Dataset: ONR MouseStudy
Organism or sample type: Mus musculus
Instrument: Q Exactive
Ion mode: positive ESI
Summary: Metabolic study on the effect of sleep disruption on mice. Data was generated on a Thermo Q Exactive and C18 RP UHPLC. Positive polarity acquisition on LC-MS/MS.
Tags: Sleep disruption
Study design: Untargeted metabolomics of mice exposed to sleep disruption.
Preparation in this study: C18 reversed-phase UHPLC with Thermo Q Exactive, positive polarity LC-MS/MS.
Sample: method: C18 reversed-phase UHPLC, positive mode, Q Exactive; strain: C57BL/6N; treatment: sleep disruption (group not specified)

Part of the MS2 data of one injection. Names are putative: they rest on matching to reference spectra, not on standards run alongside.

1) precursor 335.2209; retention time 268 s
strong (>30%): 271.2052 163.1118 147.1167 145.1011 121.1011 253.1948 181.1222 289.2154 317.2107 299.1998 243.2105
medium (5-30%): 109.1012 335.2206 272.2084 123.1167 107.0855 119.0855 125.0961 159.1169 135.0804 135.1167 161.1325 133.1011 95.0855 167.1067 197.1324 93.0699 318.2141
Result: Composition C20H31O4+; not identified further. Estimated probability 1.00.
Peak assignments: 335.2206 = C20H31O4+ (precursor) | 317.2107 = C20H29O3+ | 299.1998 = C20H27O2+ | 289.2154 = C19H29O2+ | 271.2052 = C19H27O+ | 253.1948 = C19H25+ | 243.2105 = C18H27+ | 181.1222 = C11H17O2+ | 167.1067 = C10H15O2+ | 163.1118 = C11H15O+ | 161.1325 = C12H17+ | 159.1169 = C12H15+ | 147.1167 = C11H15+ | 145.1011 = C11H13+ | 135.1167 = C10H15+ | 135.0804 = C9H11O+ | 133.1011 = C10H13+ | 125.0961 = C8H13O+ | 123.1167 = C9H15+ | 121.1011 = C9H13+ | 119.0855 = C9H11+ | 109.1012 = C8H13+ | 107.0855 = C8H11+ | 95.0855 = C7H11+ | 93.0699 = C7H9+

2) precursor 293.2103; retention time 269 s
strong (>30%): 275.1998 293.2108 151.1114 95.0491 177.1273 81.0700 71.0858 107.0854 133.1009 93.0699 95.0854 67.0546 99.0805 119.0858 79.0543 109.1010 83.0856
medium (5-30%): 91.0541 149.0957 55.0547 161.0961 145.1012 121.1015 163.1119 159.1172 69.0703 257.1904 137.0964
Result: Composition C18H29O3+; not identified further. Estimated probability 1.00.
Peak assignments: 293.2108 = C18H29O3+ (precursor) | 275.1998 = C18H27O2+ | 257.1904 = C18H25O+ | 177.1273 = C12H17O+ | 163.1119 = C11H15O+ | 161.0961 = C11H13O+ | 159.1172 = C12H15+ | 151.1114 = C10H15O+ | 149.0957 = C10H13O+ | 145.1012 = C11H13+ | 137.0964 = C9H13O+ | 133.1009 = C10H13+ | 121.1015 = C9H13+ | 119.0858 = C9H11+ | 109.1010 = C8H13+ | 107.0854 = C8H11+ | 99.0805 = C6H11O+ | 95.0854 = C7H11+ | 95.0491 = C6H7O+ | 93.0699 = C7H9+ | 91.0541 = C7H7+ | 83.0856 = C6H11+ | 81.0700 = C6H9+ | 79.0543 = C6H7+ | 71.0858 = C5H11+ | 69.0703 = C5H9+ | 67.0546 = C5H7+ | 55.0547 = C4H7+

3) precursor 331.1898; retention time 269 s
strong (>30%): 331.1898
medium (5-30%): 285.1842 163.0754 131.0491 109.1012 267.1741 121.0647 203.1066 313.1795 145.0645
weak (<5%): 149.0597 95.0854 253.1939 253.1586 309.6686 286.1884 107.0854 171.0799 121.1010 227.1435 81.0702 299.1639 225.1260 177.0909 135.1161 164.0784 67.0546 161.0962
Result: C20H27O4+; most likely C20H26O4 as [M+H]+. No structure assigned. Estimated probability 0.91.
Candidates for C20H26O4 [M+H]+, with the chance of each: 0.36 CC1(C(=O)O)CCCC2(C)C1CCC1(C)c3cocc3C(=O)CC12 | 0.16 15-Hydroxy-7-oxodehydroabietic acid, CC(C)(O)c1ccc2c(c1)C(=O)CC1C(C)(C(=O)O)CCCC21C | 0.07 CC1C2=CC(=O)OC2=CC2C1CCC1C(C)(C(=O)O)CCCC21C | 0.41 none of these
Peak assignments: 331.1898 = C20H27O4+ (precursor) | 313.1795 = C20H25O3+ | 299.1639 = C19H23O3+ | 285.1842 = C19H25O2+ | 267.1741 = C19H23O+ | 253.1939 = C19H25+ | 253.1586 = C18H21O+ | 227.1435 = C16H19O+ | 225.1260 = C16H17O+ | 203.1066 = C13H15O2+ | 177.0909 = C11H13O2+ | 171.0799 = C12H11O+ | 163.0754 = C10H11O2+ | 161.0962 = C11H13O+ | 149.0597 = C9H9O2+ | 145.0645 = C10H9O+ | 135.1161 = C10H15+ | 131.0491 = C9H7O+ | 121.1010 = C9H13+ | 121.0647 = C8H9O+ | 109.1012 = C8H13+ | 107.0854 = C8H11+ | 95.0854 = C7H11+ | 81.0702 = C6H9+ | 67.0546 = C5H7+

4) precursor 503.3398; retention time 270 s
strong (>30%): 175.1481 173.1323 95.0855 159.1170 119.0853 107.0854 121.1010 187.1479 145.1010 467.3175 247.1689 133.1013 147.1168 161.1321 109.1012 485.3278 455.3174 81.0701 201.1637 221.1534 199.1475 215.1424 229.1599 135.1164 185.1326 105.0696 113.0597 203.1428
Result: Formula C30H46O6, ion [M+H]+. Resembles ilexgeninA (CC1CCC2(C(=O)O)CCC3(C)C(=CCC4C5(C)CCC(O)C(C)(C(=O)O)C5CCC43C)C2C1(C)O) but not peak for peak; possibly an isomer.
Peak assignments: 485.3278 = C30H45O5+ | 467.3175 = C30H43O4+ | 247.1689 = C16H23O2+ | 221.1534 = C14H21O2+ | 201.1637 = C15H21+ | 199.1475 = C15H19+ | 187.1479 = C14H19+ | 185.1326 = C14H17+ | 175.1481 = C13H19+ | 173.1323 = C13H17+ | 161.1321 = C12H17+ | 159.1170 = C12H15+ | 147.1168 = C11H15+ | 145.1010 = C11H13+ | 135.1164 = C10H15+ | 133.1013 = C10H13+ | 121.1010 = C9H13+ | 119.0853 = C9H11+ | 109.1012 = C8H13+ | 107.0854 = C8H11+ | 105.0696 = C8H9+ | 95.0855 = C7H11+ | 81.0701 = C6H9+

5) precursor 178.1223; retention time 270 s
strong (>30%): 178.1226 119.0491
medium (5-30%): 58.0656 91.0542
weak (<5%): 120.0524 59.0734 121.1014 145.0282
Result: Composition C11H16NO+; not identified further. Class: Benzene and substituted derivatives. Estimated probability 1.00.
Candidates for C11H16NO [M]+, with the chance of each: 0.34 (3-formylphenyl)methyl-trimethylazanium, C[N+](C)(C)Cc1cccc(C=O)c1 | 0.27 (2-formylphenyl)methyl-trimethylazanium, C[N+](C)(C)Cc1ccccc1C=O | 0.16 trimethyl(phenacyl)azanium, C[N+](C)(C)CC(=O)c1ccccc1 | 0.04 (4-formylphenyl)methyl-trimethylazanium, C[N+](C)(C)Cc1ccc(C=O)cc1 | 0.19 none of these
Peak assignments: 178.1226 = C11H16NO+ (precursor) | 119.0491 = C8H7O+ | 91.0542 = C7H7+ | 58.0656 = C3H8N+

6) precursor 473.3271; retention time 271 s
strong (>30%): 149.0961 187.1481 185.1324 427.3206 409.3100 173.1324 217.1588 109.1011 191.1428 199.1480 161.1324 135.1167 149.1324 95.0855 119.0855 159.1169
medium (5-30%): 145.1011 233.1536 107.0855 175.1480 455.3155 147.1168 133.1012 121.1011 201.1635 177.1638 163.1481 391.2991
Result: Level 3: related to the [M+H]+ ion of Platanic acid, CC(=O)C1CCC2(C(=O)O)CCC3(C)C(CCC4C5(C)CCC(O)C(C)(C)C5CCC43C)C12, with +O -H2 (+13.9793 Da). Likely C29H44O5, observed as [M+H]+. Suggests CH2 oxidized to a carbonyl. The link is tentative.
Peak assignments: 455.3155 = C29H43O4+ | 427.3206 = C28H43O3+ | 409.3100 = C28H41O2+ | 391.2991 = C28H39O+ | 233.1536 = C15H21O2+ | 217.1588 = C15H21O+ | 201.1635 = C15H21+ | 191.1428 = C13H19O+ | 187.1481 = C14H19+ | 185.1324 = C14H17+ | 177.1638 = C13H21+ | 175.1480 = C13H19+ | 173.1324 = C13H17+ | 163.1481 = C12H19+ | 161.1324 = C12H17+ | 159.1169 = C12H15+ | 149.1324 = C11H17+ | 149.0961 = C10H13O+ | 147.1168 = C11H15+ | 145.1011 = C11H13+ | 135.1167 = C10H15+ | 133.1012 = C10H13+ | 121.1011 = C9H13+ | 119.0855 = C9H11+ | 109.1011 = C8H13+ | 107.0855 = C8H11+ | 95.0855 = C7H11+

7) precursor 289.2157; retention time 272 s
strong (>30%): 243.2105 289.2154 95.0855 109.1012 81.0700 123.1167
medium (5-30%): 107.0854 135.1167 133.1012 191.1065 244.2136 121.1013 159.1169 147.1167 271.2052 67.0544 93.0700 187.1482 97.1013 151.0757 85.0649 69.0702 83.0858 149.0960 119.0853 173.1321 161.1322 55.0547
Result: Composition C19H29O2+; not identified further. Class: Prenol lipids. Estimated probability 1.00.
Peak assignments: 289.2154 = C19H29O2+ (precursor) | 271.2052 = C19H27O+ | 243.2105 = C18H27+ | 191.1065 = C12H15O2+ | 187.1482 = C14H19+ | 173.1321 = C13H17+ | 161.1322 = C12H17+ | 159.1169 = C12H15+ | 151.0757 = C9H11O2+ | 149.0960 = C10H13O+ | 147.1167 = C11H15+ | 135.1167 = C10H15+ | 133.1012 = C10H13+ | 123.1167 = C9H15+ | 121.1013 = C9H13+ | 119.0853 = C9H11+ | 109.1012 = C8H13+ | 107.0854 = C8H11+ | 97.1013 = C7H13+ | 95.0855 = C7H11+ | 93.0700 = C7H9+ | 85.0649 = C5H9O+ | 83.0858 = C6H11+ | 81.0700 = C6H9+ | 69.0702 = C5H9+ | 67.0544 = C5H7+ | 55.0547 = C4H7+

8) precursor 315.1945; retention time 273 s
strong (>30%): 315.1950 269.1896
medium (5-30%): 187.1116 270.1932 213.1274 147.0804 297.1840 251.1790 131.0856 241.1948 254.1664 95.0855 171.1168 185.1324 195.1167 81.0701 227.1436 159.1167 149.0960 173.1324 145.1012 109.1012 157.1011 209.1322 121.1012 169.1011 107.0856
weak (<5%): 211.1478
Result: Composition C20H27O3+; not identified further. Estimated probability 1.00.
Peak assignments: 315.1950 = C20H27O3+ (precursor) | 297.1840 = C20H25O2+ | 269.1896 = C19H25O+ | 254.1664 = C18H22O+• | 251.1790 = C19H23+ | 241.1948 = C18H25+ | 227.1436 = C16H19O+ | 213.1274 = C15H17O+ | 211.1478 = C16H19+ | 209.1322 = C16H17+ | 195.1167 = C15H15+ | 187.1116 = C13H15O+ | 185.1324 = C14H17+ | 173.1324 = C13H17+ | 171.1168 = C13H15+ | 169.1011 = C13H13+ | 159.1167 = C12H15+ | 157.1011 = C12H13+ | 149.0960 = C10H13O+ | 147.0804 = C10H11O+ | 145.1012 = C11H13+ | 131.0856 = C10H11+ | 121.1012 = C9H13+ | 109.1012 = C8H13+ | 107.0856 = C8H11+ | 95.0855 = C7H11+ | 81.0701 = C6H9+

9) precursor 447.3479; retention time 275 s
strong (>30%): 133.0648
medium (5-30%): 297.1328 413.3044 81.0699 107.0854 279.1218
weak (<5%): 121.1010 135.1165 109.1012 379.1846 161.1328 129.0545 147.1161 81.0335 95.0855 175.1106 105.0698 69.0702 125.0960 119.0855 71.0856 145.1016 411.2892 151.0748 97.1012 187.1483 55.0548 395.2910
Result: Composition C28H47O4+; not identified further. Estimated probability 0.95.
Peak assignments: 413.3044 = C27H41O3+ | 135.1165 = C10H15+ | 133.0648 = C9H9O+ | 121.1010 = C9H13+ | 109.1012 = C8H13+ | 107.0854 = C8H11+ | 81.0699 = C6H9+

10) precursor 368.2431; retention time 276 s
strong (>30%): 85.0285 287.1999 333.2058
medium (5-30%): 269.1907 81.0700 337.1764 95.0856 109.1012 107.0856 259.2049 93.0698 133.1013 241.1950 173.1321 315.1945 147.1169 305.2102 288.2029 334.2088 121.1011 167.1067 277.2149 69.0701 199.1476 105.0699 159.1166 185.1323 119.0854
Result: Lipid: CAR 13:3;O (C20H33NO5, [M+H]+).
Peak assignments: 333.2058 = C20H29O4+ | 315.1945 = C20H27O3+ | 305.2102 = C19H29O3+ | 287.1999 = C19H27O2+ | 277.2149 = C18H29O2+ | 269.1907 = C19H25O+ | 259.2049 = C18H27O+ | 241.1950 = C18H25+ | 199.1476 = C15H19+ | 185.1323 = C14H17+ | 173.1321 = C13H17+ | 167.1067 = C10H15O2+ | 159.1166 = C12H15+ | 147.1169 = C11H15+ | 133.1013 = C10H13+ | 121.1011 = C9H13+ | 119.0854 = C9H11+ | 109.1012 = C8H13+ | 107.0856 = C8H11+ | 105.0699 = C8H9+ | 95.0856 = C7H11+ | 93.0698 = C7H9+ | 85.0285 = C4H5O2+ | 81.0700 = C6H9+ | 69.0701 = C5H9+

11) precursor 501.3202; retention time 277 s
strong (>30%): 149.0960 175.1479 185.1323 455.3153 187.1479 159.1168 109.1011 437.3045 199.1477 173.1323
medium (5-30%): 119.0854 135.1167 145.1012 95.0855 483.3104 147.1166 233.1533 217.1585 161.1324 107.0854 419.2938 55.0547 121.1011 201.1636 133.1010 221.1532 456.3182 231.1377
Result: Composition C30H45O6+; not identified further. Class: Prenol lipids. Estimated probability 1.00.
Peak assignments: 483.3104 = C30H43O5+ | 455.3153 = C29H43O4+ | 437.3045 = C29H41O3+ | 419.2938 = C29H39O2+ | 233.1533 = C15H21O2+ | 231.1377 = C15H19O2+ | 221.1532 = C14H21O2+ | 217.1585 = C15H21O+ | 201.1636 = C15H21+ | 199.1477 = C15H19+ | 187.1479 = C14H19+ | 185.1323 = C14H17+ | 175.1479 = C13H19+ | 173.1323 = C13H17+ | 161.1324 = C12H17+ | 159.1168 = C12H15+ | 149.0960 = C10H13O+ | 147.1166 = C11H15+ | 145.1012 = C11H13+ | 135.1167 = C10H15+ | 133.1010 = C10H13+ | 121.1011 = C9H13+ | 119.0854 = C9H11+ | 109.1011 = C8H13+ | 107.0854 = C8H11+ | 95.0855 = C7H11+ | 55.0547 = C4H7+

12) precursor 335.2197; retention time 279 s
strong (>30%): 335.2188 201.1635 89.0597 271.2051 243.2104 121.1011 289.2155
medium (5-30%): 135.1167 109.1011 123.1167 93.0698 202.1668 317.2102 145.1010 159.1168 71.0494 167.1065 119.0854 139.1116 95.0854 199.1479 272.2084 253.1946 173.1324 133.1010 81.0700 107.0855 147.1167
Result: Composition C20H31O4+; not identified further. Estimated probability 1.00.
Peak assignments: 335.2188 = C20H31O4+ (precursor) | 317.2102 = C20H29O3+ | 289.2155 = C19H29O2+ | 271.2051 = C19H27O+ | 253.1946 = C19H25+ | 243.2104 = C18H27+ | 201.1635 = C15H21+ | 199.1479 = C15H19+ | 173.1324 = C13H17+ | 167.1065 = C10H15O2+ | 159.1168 = C12H15+ | 147.1167 = C11H15+ | 145.1010 = C11H13+ | 139.1116 = C9H15O+ | 135.1167 = C10H15+ | 133.1010 = C10H13+ | 123.1167 = C9H15+ | 121.1011 = C9H13+ | 119.0854 = C9H11+ | 109.1011 = C8H13+ | 107.0855 = C8H11+ | 95.0854 = C7H11+ | 93.0698 = C7H9+ | 81.0700 = C6H9+ | 71.0494 = C4H7O+

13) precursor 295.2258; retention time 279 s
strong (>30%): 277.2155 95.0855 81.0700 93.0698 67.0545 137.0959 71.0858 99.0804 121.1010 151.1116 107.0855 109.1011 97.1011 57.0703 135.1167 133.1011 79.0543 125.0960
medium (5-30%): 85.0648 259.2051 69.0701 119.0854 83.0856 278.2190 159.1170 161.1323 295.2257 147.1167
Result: Composition C18H31O3+; not identified further. Estimated probability 1.00.
Peak assignments: 295.2257 = C18H31O3+ (precursor) | 277.2155 = C18H29O2+ | 259.2051 = C18H27O+ | 161.1323 = C12H17+ | 159.1170 = C12H15+ | 151.1116 = C10H15O+ | 147.1167 = C11H15+ | 137.0959 = C9H13O+ | 135.1167 = C10H15+ | 133.1011 = C10H13+ | 125.0960 = C8H13O+ | 121.1010 = C9H13+ | 119.0854 = C9H11+ | 109.1011 = C8H13+ | 107.0855 = C8H11+ | 99.0804 = C6H11O+ | 97.1011 = C7H13+ | 95.0855 = C7H11+ | 93.0698 = C7H9+ | 85.0648 = C5H9O+ | 83.0856 = C6H11+ | 81.0700 = C6H9+ | 79.0543 = C6H7+ | 71.0858 = C5H11+ | 69.0701 = C5H9+ | 67.0545 = C5H7+ | 57.0703 = C4H9+

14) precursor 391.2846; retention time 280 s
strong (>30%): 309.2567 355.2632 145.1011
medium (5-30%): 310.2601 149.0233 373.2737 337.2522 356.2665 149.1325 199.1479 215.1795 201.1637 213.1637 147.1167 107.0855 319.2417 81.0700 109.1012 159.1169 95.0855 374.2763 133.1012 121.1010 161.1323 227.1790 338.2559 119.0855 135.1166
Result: Level 2: 12-Ketolithocholic acid | C24H38O4 | [M+H]+ | CC(CCC(=O)O)C1CCC2C3CCC4CC(O)CCC4(C)C3CC(=O)C12C.
Peak assignments: 373.2737 = C24H37O3+ | 355.2632 = C24H35O2+ | 337.2522 = C24H33O+ | 319.2417 = C24H31+ | 309.2567 = C23H33+ | 227.1790 = C17H23+ | 215.1795 = C16H23+ | 213.1637 = C16H21+ | 201.1637 = C15H21+ | 199.1479 = C15H19+ | 161.1323 = C12H17+ | 159.1169 = C12H15+ | 149.1325 = C11H17+ | 147.1167 = C11H15+ | 145.1011 = C11H13+ | 135.1166 = C10H15+ | 133.1012 = C10H13+ | 121.1010 = C9H13+ | 119.0855 = C9H11+ | 109.1012 = C8H13+ | 107.0855 = C8H11+ | 95.0855 = C7H11+ | 81.0700 = C6H9+

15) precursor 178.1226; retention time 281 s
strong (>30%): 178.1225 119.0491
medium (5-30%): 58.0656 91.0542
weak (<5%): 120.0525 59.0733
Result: Composition C11H16NO+; not identified further. Class: Benzene and substituted derivatives. Estimated probability 1.00.
Candidates for C11H16NO [M]+, with the chance of each: 0.34 (3-formylphenyl)methyl-trimethylazanium, C[N+](C)(C)Cc1cccc(C=O)c1 | 0.27 (2-formylphenyl)methyl-trimethylazanium, C[N+](C)(C)Cc1ccccc1C=O | 0.16 trimethyl(phenacyl)azanium, C[N+](C)(C)CC(=O)c1ccccc1 | 0.04 (4-formylphenyl)methyl-trimethylazanium, C[N+](C)(C)Cc1ccc(C=O)cc1 | 0.19 none of these
Peak assignments: 178.1225 = C11H16NO+ (precursor) | 119.0491 = C8H7O+ | 91.0542 = C7H7+ | 58.0656 = C3H8N+

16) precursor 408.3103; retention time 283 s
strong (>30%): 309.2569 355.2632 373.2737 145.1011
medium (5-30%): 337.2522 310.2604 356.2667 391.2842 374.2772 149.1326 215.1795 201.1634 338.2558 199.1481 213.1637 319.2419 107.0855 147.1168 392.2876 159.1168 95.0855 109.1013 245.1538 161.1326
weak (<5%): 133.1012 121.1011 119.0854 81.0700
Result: Level 3: C24H38O4 | [M+NH4]+ | 12-Ketolithocholic acid or isomer | CC(CCC(=O)O)C1CCC2C3CCC4CC(O)CCC4(C)C3CC(=O)C12C.
Peak assignments: 391.2842 = C24H39O4+ | 373.2737 = C24H37O3+ | 355.2632 = C24H35O2+ | 337.2522 = C24H33O+ | 309.2569 = C23H33+ | 215.1795 = C16H23+ | 213.1637 = C16H21+ | 201.1634 = C15H21+ | 199.1481 = C15H19+ | 161.1326 = C12H17+ | 159.1168 = C12H15+ | 149.1326 = C11H17+ | 147.1168 = C11H15+ | 145.1011 = C11H13+ | 133.1012 = C10H13+ | 121.1011 = C9H13+ | 119.0854 = C9H11+ | 109.1013 = C8H13+ | 107.0855 = C8H11+ | 95.0855 = C7H11+ | 81.0700 = C6H9+

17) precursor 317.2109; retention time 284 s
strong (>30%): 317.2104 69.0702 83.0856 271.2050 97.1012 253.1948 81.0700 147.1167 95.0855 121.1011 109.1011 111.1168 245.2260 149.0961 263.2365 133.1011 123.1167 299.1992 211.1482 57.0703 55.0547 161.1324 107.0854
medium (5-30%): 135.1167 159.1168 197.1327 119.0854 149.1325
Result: Tentative composition C20H29O3+. Estimated probability 0.56.
Peak assignments: 317.2104 = C20H29O3+ (precursor) | 299.1992 = C20H27O2+ | 271.2050 = C19H27O+ | 253.1948 = C19H25+ | 245.2260 = C18H29+ | 211.1482 = C16H19+ | 197.1327 = C15H17+ | 161.1324 = C12H17+ | 159.1168 = C12H15+ | 149.1325 = C11H17+ | 149.0961 = C10H13O+ | 147.1167 = C11H15+ | 135.1167 = C10H15+ | 133.1011 = C10H13+ | 123.1167 = C9H15+ | 121.1011 = C9H13+ | 119.0854 = C9H11+ | 111.1168 = C8H15+ | 109.1011 = C8H13+ | 107.0854 = C8H11+ | 97.1012 = C7H13+ | 95.0855 = C7H11+ | 83.0856 = C6H11+ | 81.0700 = C6H9+ | 69.0702 = C5H9+ | 57.0703 = C4H9+ | 55.0547 = C4H7+

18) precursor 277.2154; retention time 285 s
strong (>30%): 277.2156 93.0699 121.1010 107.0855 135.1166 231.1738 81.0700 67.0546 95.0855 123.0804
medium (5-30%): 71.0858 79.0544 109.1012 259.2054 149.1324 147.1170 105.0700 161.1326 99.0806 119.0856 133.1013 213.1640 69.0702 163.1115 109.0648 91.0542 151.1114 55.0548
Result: Composition C18H29O2+; not identified further. Class: Fatty Acyls. Estimated probability 1.00.
Peak assignments: 277.2156 = C18H29O2+ (precursor) | 259.2054 = C18H27O+ | 231.1738 = C16H23O+ | 213.1640 = C16H21+ | 163.1115 = C11H15O+ | 161.1326 = C12H17+ | 151.1114 = C10H15O+ | 149.1324 = C11H17+ | 147.1170 = C11H15+ | 135.1166 = C10H15+ | 133.1013 = C10H13+ | 123.0804 = C8H11O+ | 121.1010 = C9H13+ | 119.0856 = C9H11+ | 109.1012 = C8H13+ | 109.0648 = C7H9O+ | 107.0855 = C8H11+ | 105.0700 = C8H9+ | 99.0806 = C6H11O+ | 95.0855 = C7H11+ | 93.0699 = C7H9+ | 91.0542 = C7H7+ | 81.0700 = C6H9+ | 79.0544 = C6H7+ | 71.0858 = C5H11+ | 69.0702 = C5H9+ | 67.0546 = C5H7+ | 55.0548 = C4H7+

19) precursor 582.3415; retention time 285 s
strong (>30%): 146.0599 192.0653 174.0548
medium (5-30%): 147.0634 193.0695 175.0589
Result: Composition C34H48NO7+; not identified further. Estimated probability 0.98.
Peak assignments: 192.0653 = C10H10NO3+ | 174.0548 = C10H8NO2+ | 146.0599 = C9H8NO+

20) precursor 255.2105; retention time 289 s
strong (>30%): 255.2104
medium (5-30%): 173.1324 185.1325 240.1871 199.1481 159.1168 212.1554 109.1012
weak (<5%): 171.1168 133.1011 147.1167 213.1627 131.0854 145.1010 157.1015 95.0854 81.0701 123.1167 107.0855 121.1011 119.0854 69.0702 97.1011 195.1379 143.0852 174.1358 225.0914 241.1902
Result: Composition C19H27+; not identified further. Estimated probability 1.00.
Peak assignments: 255.2104 = C19H27+ (precursor) | 240.1871 = C18H24+• | 213.1627 = C16H21+ | 212.1554 = C16H20+• | 199.1481 = C15H19+ | 185.1325 = C14H17+ | 173.1324 = C13H17+ | 171.1168 = C13H15+ | 159.1168 = C12H15+ | 157.1015 = C12H13+ | 147.1167 = C11H15+ | 145.1010 = C11H13+ | 143.0852 = C11H11+ | 133.1011 = C10H13+ | 131.0854 = C10H11+ | 123.1167 = C9H15+ | 121.1011 = C9H13+ | 119.0854 = C9H11+ | 109.1012 = C8H13+ | 107.0855 = C8H11+ | 97.1011 = C7H13+ | 95.0854 = C7H11+ | 81.0701 = C6H9+ | 69.0702 = C5H9+

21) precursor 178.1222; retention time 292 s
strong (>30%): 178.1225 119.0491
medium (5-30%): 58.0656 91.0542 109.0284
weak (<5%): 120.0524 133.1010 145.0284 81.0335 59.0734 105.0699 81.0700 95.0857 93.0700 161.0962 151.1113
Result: Composition C11H16NO+; not identified further. Estimated probability 1.00.
Candidates for C11H16NO [M]+, with the chance of each: 0.34 (3-formylphenyl)methyl-trimethylazanium, C[N+](C)(C)Cc1cccc(C=O)c1 | 0.27 (2-formylphenyl)methyl-trimethylazanium, C[N+](C)(C)Cc1ccccc1C=O | 0.16 trimethyl(phenacyl)azanium, C[N+](C)(C)CC(=O)c1ccccc1 | 0.04 (4-formylphenyl)methyl-trimethylazanium, C[N+](C)(C)Cc1ccc(C=O)cc1 | 0.19 none of these
Peak assignments: 178.1225 = C11H16NO+ (precursor) | 133.1010 = C10H13+ | 119.0491 = C8H7O+ | 91.0542 = C7H7+ | 58.0656 = C3H8N+

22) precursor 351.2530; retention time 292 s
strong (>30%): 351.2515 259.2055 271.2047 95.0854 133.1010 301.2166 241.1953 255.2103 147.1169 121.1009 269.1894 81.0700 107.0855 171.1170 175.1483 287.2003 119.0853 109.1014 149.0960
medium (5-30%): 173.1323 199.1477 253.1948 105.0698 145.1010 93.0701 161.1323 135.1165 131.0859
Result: C21H35O4+; most likely C21H34O4 as [M+H]+. No structure assigned. Estimated probability 0.83.
Peak assignments: 351.2515 = C21H35O4+ (precursor) | 301.2166 = C20H29O2+ | 287.2003 = C19H27O2+ | 271.2047 = C19H27O+ | 269.1894 = C19H25O+ | 259.2055 = C18H27O+ | 255.2103 = C19H27+ | 253.1948 = C19H25+ | 241.1953 = C18H25+ | 175.1483 = C13H19+ | 173.1323 = C13H17+ | 171.1170 = C13H15+ | 161.1323 = C12H17+ | 149.0960 = C10H13O+ | 147.1169 = C11H15+ | 145.1010 = C11H13+ | 135.1165 = C10H15+ | 133.1010 = C10H13+ | 131.0859 = C10H11+ | 121.1009 = C9H13+ | 119.0853 = C9H11+ | 109.1014 = C8H13+ | 107.0855 = C8H11+ | 105.0698 = C8H9+ | 95.0854 = C7H11+ | 93.0701 = C7H9+ | 81.0700 = C6H9+
